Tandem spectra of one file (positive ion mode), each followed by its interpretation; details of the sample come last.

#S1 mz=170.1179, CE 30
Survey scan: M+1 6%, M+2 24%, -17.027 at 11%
{"mass": [46.0652,55.0544,67.0546,72.0446,79.0544,83.0858,86.0604,88.9994,89.0711,97.1016,97.1087,107.0855,114.9719,124.1124,125.0964,128.9512,135.0806,142.1225,152.1067,170.1161], "relInt": [86,55,34,31,27,70,25,20,70,88,17,100,58,62,76,60,25,24,27,36], "annotation": ["C2H8N+","C4H7+","C5H7+","C3H6NO+ (loss of C6H10O)","C6H7+ (loss of C3H9NO2)","C6H11+ (loss of C3H5NO2)","C4H8NO+ (loss of C5H8O)","","","C7H13+ (loss of C2H3NO2)","","C8H11+ (loss of CH5NO2)","","C8H14N+ (loss of CH2O2)","C8H13O+ (loss of CH3NO)","","C9H11O+ (loss of H2O + NH3)","C8H16NO+ (loss of CO)","C9H14NO+ (loss of H2O)","precursor"]}
What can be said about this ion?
Ion formula C9H16NO2+; adduct and structure open. RT = 3.9 min

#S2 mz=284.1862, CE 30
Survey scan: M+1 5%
{"mass": [58.9404,81.0701,123.1171,145.0500,162.0765,202.1075,203.1122,224.8122,243.1470,284.1871], "relInt": [9,22,53,17,11,100,11,7,33,21], "annotation": ["","C6H9+","C9H15+","C6H9O4+","C6H12NO4+","C9H16NO4+ (loss of C6H10)","","","","precursor"]}
What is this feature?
Tentative composition C15H26NO4+. RT = 3.8 min

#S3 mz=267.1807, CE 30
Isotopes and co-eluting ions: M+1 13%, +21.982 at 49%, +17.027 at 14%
{"mass": [59.0494,89.0599,123.1171,148.8915,151.8093,172.8180], "relInt": [56,100,15,15,18,14], "annotation": ["C3H7O+","C4H9O2+","C9H15+","","",""]}
Identity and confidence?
Likely formula C12H26O6 ([M+H]+, ion C12H27O6+). RT = 3.7 min

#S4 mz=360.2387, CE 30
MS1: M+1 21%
{"mass": [53.9571,57.0088,62.0603,65.0123,91.0428,102.0916,105.0107,106.0867,123.1171,146.1180,159.0653,260.1471,360.2393], "relInt": [7,8,9,8,8,57,7,15,36,100,29,8,53], "annotation": ["","","C2H8NO+","","","C5H12NO+","","C4H12NO2+","C9H15+","C7H16NO2+","C7H11O4+","","precursor"]}
What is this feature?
Likely formula C18H33NO6 ([M+H]+, ion C18H34NO6+). RT = 3.7 min.
Structure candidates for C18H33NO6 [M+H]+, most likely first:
0.04 COC(=O)CCC(=O)OC1CC(C)(C)N(OCC(C)(C)O)C(C)(C)C1
0.03 CC(C)(O)CON1C(C)(C)CC(OC(=O)CCCC(=O)O)CC1(C)C
0.03 CC1(C)CC(O)CC(C)(C)N1CCOCCOC(=O)CCCC(=O)O (in silico)
0.90 something else

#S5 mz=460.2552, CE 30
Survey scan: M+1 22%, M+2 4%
{"mass": [81.0701,89.0603,102.0918,123.1171,145.0499,159.0654,176.0916,216.1234,216.1499,217.1273,242.1397], "relInt": [5,7,5,27,7,12,4,100,5,8,6], "annotation": ["C6H9+","C4H9O2+","C5H12NO+","C9H15+","C6H9O4+","C7H11O4+","","C10H18NO4+","","","C12H20NO4+"]}
Best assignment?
Tentative composition C22H38NO9+. RT = 3.8 min

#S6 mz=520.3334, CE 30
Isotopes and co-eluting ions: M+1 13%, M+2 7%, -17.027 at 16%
{"mass": [84.0810,87.0443,89.0599,111.8461,123.1172,133.0863,202.1078,216.1234,245.1542,246.1336,285.2427], "relInt": [10,15,100,7,26,57,20,41,11,13,9], "annotation": ["","C4H7O2+","C4H9O2+","","C9H15+","C6H13O3+","C9H16NO4+","C10H18NO4+","C16H21O2+","C11H20NO5+","C17H33O3+"]}
What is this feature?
Ion formula C22H50NO12+; adduct and structure open. Class: Organooxygen compounds. RT = 3.9 min

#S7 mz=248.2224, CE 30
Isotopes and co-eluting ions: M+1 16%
{"mass": [57.0700,88.0757,106.0864], "relInt": [11,8,100], "annotation": ["C4H9+","C4H10NO+","C4H12NO2+"]}
What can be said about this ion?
Ion formula C13H30NO3+; adduct and structure open. Class: Organonitrogen compounds. RT = 3.7 min

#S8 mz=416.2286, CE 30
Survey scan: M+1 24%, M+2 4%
{"mass": [81.0701,89.0601,102.0916,115.0394,123.1171,159.0658,176.0924,216.1234,217.1268,242.1396,416.2272], "relInt": [6,3,5,3,32,14,7,100,8,5,7], "annotation": ["C6H9+","","C5H12NO+","","C9H15+","C7H11O4+","C7H14NO4+","C10H18NO4+","","C12H20NO4+","precursor"]}
Which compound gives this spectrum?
Tentative composition C20H34NO8+. RT = 3.8 min

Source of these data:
Mass spectrometer: Thermo Orbitrap Exploris 120
Method: positive ion mode
Group: psychrophile
Material: sterilized milk culture
Treatment: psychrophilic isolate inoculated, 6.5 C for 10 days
Strain: isolate D73
Sample: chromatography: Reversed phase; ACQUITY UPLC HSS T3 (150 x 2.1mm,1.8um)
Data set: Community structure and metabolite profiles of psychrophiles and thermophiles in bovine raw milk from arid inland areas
